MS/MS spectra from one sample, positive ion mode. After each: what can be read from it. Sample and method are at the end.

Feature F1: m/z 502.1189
153.018	999	C7H5O4+
297.060	321	C13H13O8+
171.029	293	C7H7O5+
315.070	208	C13H15O9+
127.039	96	C6H7O3+
109.029	58
97.029	42	C5H5O2+
-> Level 2: [3,4,5-trihydroxy-6-(3,4,5-trihydroxybenzoyl)oxyoxan-2-yl]methyl 3,4,5-trihydroxybenzoate | C20H20O14 | [M+NH4]+ | c1(O)cc(C(=O)OC2OC(COC(=O)c3cc(O)c(O)c(O)c3)C(O)C(O)C2O)cc(O)c1O No standard was run, so an isomer is possible. Eluted at 208 s.

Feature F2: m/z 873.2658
287.055	999	C15H11O6+
433.113	304	C21H21O10+
85.029	104	C4H5O2+
129.055	49	C6H9O3+
115.039	45	C5H7O3+
-> The ion is C38H49O23+. Eluted at 209 s.

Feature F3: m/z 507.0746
507.075	999	precursor
337.053	859	C13H14NaO9+
336.854	140
336.891	116
399.323	68
116.922	51
54.016	50
59.964	41
-> The ion is C20H20NaO14+. Eluted at 209 s.
Chance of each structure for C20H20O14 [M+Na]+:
- O=C(OCC1OC(OC(=O)c2cc(O)c(O)c(O)c2)C(O)C(O)C1O)c1cc(O)c(O)c(O)c1 0.10
- O=C(O)c1cc(O)c(O)c(OC2OC(COC(=O)c3cc(O)c(O)c(O)c3)C(O)C(O)C2O)c1 0.05
- none of these 0.85

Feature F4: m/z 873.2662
287.055	999	C15H11O6+
433.113	293	C21H21O10+
85.029	112	C4H5O2+
71.050	52	C4H7O+
336.853	52
97.029	37
336.818	30
-> The ion is C38H49O23+. Class: Flavonoids. Eluted at 227 s.

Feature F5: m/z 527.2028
527.202	999	precursor
201.102	696	C12H13N2O+
319.144	465	C20H19N2O2+
347.139	321	C21H19N2O3+
509.192	168	C27H29N2O8+
225.102	155	C14H13N2O+
147.044	136	C9H7O2+
176.107	107	C11H14NO+
499.208	89	C26H31N2O8+
70.066	76	C4H8N+
481.196	66	C26H29N2O7+
291.086	48	C15H15O6+
309.098	45	C15H17O7+
303.149	36	C20H19N2O+
-> Likely formula C27H30N2O9 ([M+H]+, ion C27H31N2O9+). Eluted at 230 s.

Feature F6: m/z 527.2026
527.202	999	precursor
201.102	663	C12H13N2O+
319.144	473	C20H19N2O2+
347.139	311	C21H19N2O3+
509.192	149	C27H29N2O8+
225.102	145	C14H13N2O+
147.044	126	C9H7O2+
499.207	102	C26H31N2O8+
176.107	93	C11H14NO+
70.066	68	C4H8N+
481.197	65	C26H29N2O7+
291.087	50	C15H15O6+
491.182	47	C27H27N2O7+
309.096	44	C15H17O7+
-> Likely formula C27H30N2O9 ([M+H]+, ion C27H31N2O9+). Eluted at 231 s.

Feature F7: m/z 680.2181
372.108	999	C19H18NO7+
355.081	192	C19H15O7+
85.029	105	C4H5O2+
680.217	86	precursor
534.161	69	C25H28NO12+
71.050	56	C4H7O+
129.055	33
-> The ion is C31H38NO16+. Class: Flavonoids. Eluted at 232 s.

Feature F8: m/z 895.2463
463.142	999	C17H28NaO13+
895.245	605	precursor
749.190	515	C32H38NaO19+
331.101	86	C12H20NaO9+
317.085	59	C11H18NaO9+
144.949	41
64.968	36
-> Likely formula C38H48O23 ([M+Na]+, ion C38H48NaO23+). Class: Flavonoids. Eluted at 234 s.
Chance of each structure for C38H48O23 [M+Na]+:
- CC1OC(OCC2OC(Oc3c(-c4ccc(O)cc4)oc4cc(OC5OC(C)C(O)C(O)C5O)cc(O)c4c3=O)C(OC3OCC(O)C(O)C3O)C(O)C2O)C(O)C(O)C1O (in silico) 0.15
- CC1OC(OCC2OC(Oc3c(-c4ccc(O)cc4)oc4cc(OC5OC(C)C(O)C(O)C5O)cc(O)c4c3=O)C(OC3OCC(O)(CO)C3O)C(O)C2O)C(O)C(O)C1O 0.07
- none of these 0.78

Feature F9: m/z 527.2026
527.202	999	precursor
201.102	507	C12H13N2O+
319.144	456	C20H19N2O2+
225.102	151	C14H13N2O+
347.138	140	C21H19N2O3+
499.207	116	C26H31N2O8+
176.107	110	C11H14NO+
147.044	103	C9H7O2+
70.066	73	C4H8N+
509.193	67	C27H29N2O8+
309.097	63	C15H17O7+
491.181	35	C27H27N2O7+
291.084	17
303.149	15
-> Likely formula C27H30N2O9 ([M+H]+, ion C27H31N2O9+). Eluted at 236 s.

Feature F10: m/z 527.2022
527.202	999	precursor
201.102	452	C12H13N2O+
319.144	415	C20H19N2O2+
225.102	129	C14H13N2O+
347.139	126	C21H19N2O3+
509.194	98	C27H29N2O8+
147.044	91	C9H7O2+
499.205	87
70.066	78	C4H8N+
176.107	78	C11H14NO+
309.098	37	C15H17O7+
491.180	35	C27H27N2O7+
172.039	22	C10H6NO2+
365.150	20	C21H21N2O4+
-> Likely formula C27H30N2O9 ([M+H]+, ion C27H31N2O9+). Eluted at 237 s.

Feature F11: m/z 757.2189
317.066	999	C16H13O7+
287.055	381	C15H11O6+
303.050	346	C15H11O7+
85.029	131	C4H5O2+
449.108	123	C21H21O11+
463.123	102	C22H23O11+
71.050	50	C4H7O+
129.055	48	C6H9O3+
97.029	43	C5H5O2+
87.045	42	C4H7O2+
133.050	41	C5H9O4+
115.039	35
-> The ion is C33H41O20+. Eluted at 240 s.

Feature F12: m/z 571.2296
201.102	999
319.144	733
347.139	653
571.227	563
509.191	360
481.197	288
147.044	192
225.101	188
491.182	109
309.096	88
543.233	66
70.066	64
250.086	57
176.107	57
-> No annotation. Eluted at 243 s.

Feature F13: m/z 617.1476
471.090	999	C21H20NaO11+
617.148	413	precursor
309.037	127	C15H10NaO6+
185.042	64	C6H10NaO5+
-> Kaempferol-3-O-glucoside-7-O-rhamnoside, CC1OC(Oc2cc(O)c3c(=O)c(OC4OC(CO)C(O)C(O)C4O)c(-c4ccc(O)cc4)oc3c2)C(O)C(O)C1O or a close isomer (C27H30O15, [M+Na]+). Eluted at 251 s.
Chance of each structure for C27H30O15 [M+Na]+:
- Kaempferol-3-O-glucoside-7-O-rhamnoside, CC1OC(Oc2cc(O)c3c(=O)c(OC4OC(CO)C(O)C(O)C4O)c(-c4ccc(O)cc4)oc3c2)C(O)C(O)C1O 0.31
- kaempferol 3-O-rhamnoside-7-O-glucoside, CC1OC(Oc2c(-c3ccc(O)cc3)oc3cc(OC4OC(CO)C(O)C(O)C4O)cc(O)c3c2=O)C(O)C(O)C1O 0.11
- CC1OC(Oc2cc(O)cc3oc(-c4ccc(O)cc4)c(OC4OC(CO)C(O)C(O)C4O)c(=O)c23)C(O)C(O)C1O 0.03
- none of these 0.55

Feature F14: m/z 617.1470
471.090	999	C21H20NaO11+
617.148	437	precursor
309.037	121	C15H10NaO6+
185.042	70	C6H10NaO5+
-> Kaempferol-3-O-glucoside-7-O-rhamnoside, CC1OC(Oc2cc(O)c3c(=O)c(OC4OC(CO)C(O)C(O)C4O)c(-c4ccc(O)cc4)oc3c2)C(O)C(O)C1O or a close isomer (C27H30O15, [M+Na]+). Eluted at 252 s.
Chance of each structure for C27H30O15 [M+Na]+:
- Kaempferol-3-O-glucoside-7-O-rhamnoside, CC1OC(Oc2cc(O)c3c(=O)c(OC4OC(CO)C(O)C(O)C4O)c(-c4ccc(O)cc4)oc3c2)C(O)C(O)C1O 0.31
- kaempferol 3-O-rhamnoside-7-O-glucoside, CC1OC(Oc2c(-c3ccc(O)cc3)oc3cc(OC4OC(CO)C(O)C(O)C4O)cc(O)c3c2=O)C(O)C(O)C1O 0.11
- CC1OC(Oc2cc(O)cc3oc(-c4ccc(O)cc4)c(OC4OC(CO)C(O)C(O)C4O)c(=O)c23)C(O)C(O)C1O 0.03
- none of these 0.55

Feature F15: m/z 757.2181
317.065	999	C16H13O7+
287.055	135	C15H11O6+
85.029	116	C4H5O2+
303.049	99	C15H11O7+
129.055	55	C6H9O3+
71.050	53	C4H7O+
115.039	44	C5H7O3+
82.914	36
295.717	35
139.894	34
192.946	32
-> The ion is C33H41O20+. Eluted at 264 s.

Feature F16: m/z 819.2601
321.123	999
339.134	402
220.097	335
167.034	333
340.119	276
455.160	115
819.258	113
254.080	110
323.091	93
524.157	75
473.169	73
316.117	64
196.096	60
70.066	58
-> Unknown. Eluted at 266 s.

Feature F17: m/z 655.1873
315.050	999	C16H11O7+
347.076	580	C17H15O8+
207.065	345	C11H11O4+
85.029	144	C4H5O2+
287.055	124	C15H11O6+
71.050	102	C4H7O+
336.903	83
175.039	81	C10H7O3+
201.101	79
152.978	64
445.997	58
351.105	58
303.047	55
173.795	53
-> The ion is C29H35O17+. Eluted at 268 s.

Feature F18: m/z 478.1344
167.034	999	C8H7O4+
185.044	187	C8H9O5+
311.076	116	C14H15O8+
152.057	69
329.086	68	C14H17O9+
97.029	37
141.055	37
127.039	35
-> The ion is C22H24NO11+. Eluted at 270 s.

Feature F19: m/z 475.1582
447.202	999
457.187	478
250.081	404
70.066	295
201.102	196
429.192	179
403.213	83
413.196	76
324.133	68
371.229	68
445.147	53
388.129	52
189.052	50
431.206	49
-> No annotation. Eluted at 276 s.

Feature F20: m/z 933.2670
287.055	999	C15H11O6+
177.055	794	C10H9O3+
323.113	299	C16H19O7+
305.102	80	C16H17O6+
485.164	60	C22H29O12+
85.029	35
-> The ion is C43H49O23+. Eluted at 284 s.

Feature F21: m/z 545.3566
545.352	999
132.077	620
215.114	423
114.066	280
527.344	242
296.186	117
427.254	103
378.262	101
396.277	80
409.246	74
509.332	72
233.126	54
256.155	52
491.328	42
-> Unknown. Eluted at 302 s.

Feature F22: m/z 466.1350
167.034	999	C8H7O4+
228.065	453	C13H10NO3+
138.055	120	C7H8NO2+
120.045	101	C7H6NO+
185.045	78	C8H9O5+
246.076	73	C13H12NO4+
146.024	58
311.076	50	C14H15O8+
210.055	50	C13H8NO2+
180.065	41	C9H10NO3+
186.055	40
162.055	36
329.086	33
-> The ion is C21H24NO11+. Eluted at 302 s.

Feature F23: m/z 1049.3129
305.102	999	C16H17O6+
177.055	867	C10H9O3+
323.112	489	C16H19O7+
287.055	421	C15H11O6+
231.065	143	C13H11O4+
137.060	100	C8H9O2+
85.029	94	C4H5O2+
145.029	46	C9H5O2+
111.045	37
746.356	33
247.061	33
207.066	31
-> Likely formula C48H56O26 ([M+H]+, ion C48H57O26+). Class: Flavonoids. Eluted at 302 s.

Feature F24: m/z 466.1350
167.034	999	C8H7O4+
228.065	467	C13H10NO3+
138.055	125	C7H8NO2+
120.045	106	C7H6NO+
302.129	100
185.044	89	C8H9O5+
246.077	73	C13H12NO4+
304.054	67
146.024	57
156.076	45
186.055	39
162.055	38
109.029	36
180.066	36
-> Likely formula C21H23NO11 ([M+H]+, ion C21H24NO11+). Eluted at 303 s.

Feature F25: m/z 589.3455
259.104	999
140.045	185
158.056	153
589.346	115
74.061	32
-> Not annotated. Eluted at 305 s.

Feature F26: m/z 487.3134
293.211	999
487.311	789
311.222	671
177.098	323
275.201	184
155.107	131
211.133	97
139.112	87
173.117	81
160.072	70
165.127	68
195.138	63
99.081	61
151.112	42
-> Not annotated. Eluted at 306 s.

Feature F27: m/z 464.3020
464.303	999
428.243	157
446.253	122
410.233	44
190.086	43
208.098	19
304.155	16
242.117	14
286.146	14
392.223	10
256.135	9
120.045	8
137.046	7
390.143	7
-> Not annotated. Eluted at 309 s.

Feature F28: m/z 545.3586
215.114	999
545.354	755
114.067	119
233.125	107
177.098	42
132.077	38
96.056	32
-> No confident match or formula. Eluted at 310 s.

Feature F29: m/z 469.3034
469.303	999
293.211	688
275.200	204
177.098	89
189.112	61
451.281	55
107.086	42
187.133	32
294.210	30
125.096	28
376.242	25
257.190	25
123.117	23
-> Unassigned. Eluted at 320 s.

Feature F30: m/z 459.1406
120.045	999	C7H6NO+
160.039	643	C9H6NO2+
297.087	108	C16H13N2O4+
242.080	95	C14H12NO3+
260.091	77	C14H14NO4+
85.029	67	C4H5O2+
146.060	50	C9H8NO+
134.060	42	C8H8NO+
224.071	40
279.076	39
146.024	33
245.044	32
188.070	32
-> Likely formula C22H22N2O9 ([M+H]+, ion C22H23N2O9+). Eluted at 321 s.

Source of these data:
Organism: Indigofera suffruticosa
MS platform: Orbitrap Fusion
Setting: botanical garden, adult live plants
Project: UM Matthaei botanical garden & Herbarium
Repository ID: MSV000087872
